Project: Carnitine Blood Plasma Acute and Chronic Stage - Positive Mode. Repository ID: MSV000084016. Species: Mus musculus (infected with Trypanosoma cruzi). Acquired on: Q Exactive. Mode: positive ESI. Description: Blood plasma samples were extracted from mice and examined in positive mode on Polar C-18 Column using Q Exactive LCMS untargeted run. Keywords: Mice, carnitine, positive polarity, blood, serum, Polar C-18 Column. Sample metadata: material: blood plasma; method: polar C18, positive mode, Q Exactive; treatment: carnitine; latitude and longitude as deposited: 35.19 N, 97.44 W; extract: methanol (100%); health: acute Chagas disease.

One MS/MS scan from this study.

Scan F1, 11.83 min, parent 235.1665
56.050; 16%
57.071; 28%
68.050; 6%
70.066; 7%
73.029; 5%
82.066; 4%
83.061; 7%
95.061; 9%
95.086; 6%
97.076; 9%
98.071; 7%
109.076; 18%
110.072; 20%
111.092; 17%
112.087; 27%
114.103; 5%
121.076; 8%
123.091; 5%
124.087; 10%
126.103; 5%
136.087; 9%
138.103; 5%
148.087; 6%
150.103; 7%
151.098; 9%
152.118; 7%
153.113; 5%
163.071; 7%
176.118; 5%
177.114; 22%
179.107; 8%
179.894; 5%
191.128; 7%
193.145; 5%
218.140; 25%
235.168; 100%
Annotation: Ion formula C11H19N6+; adduct and structure open. Another ion of the same compound would help confirm this.
Peaks:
235.168 C11H19N6+ precursor
218.140 C11H16N5+
193.145 C10H17N4+
176.118 C10H14N3+
152.118 C8H14N3+
151.098 C7H11N4+
150.103 C8H12N3+
148.087 C8H10N3+
138.103 C7H12N3+
136.087 C7H10N3+
126.103 C6H12N3+
124.087 C6H10N3+
121.076 C7H9N2+
114.103 C5H12N3+
112.087 C5H10N3+
111.092 C6H11N2+
110.072 C5H8N3+
109.076 C6H9N2+
98.071 C4H8N3+
97.076 C5H9N2+
95.086 C7H11+
95.061 C5H7N2+
83.061 C4H7N2+
82.066 C5H8N+
70.066 C4H8N+
68.050 C4H6N+
57.071 C4H9+
56.050 C3H6N+
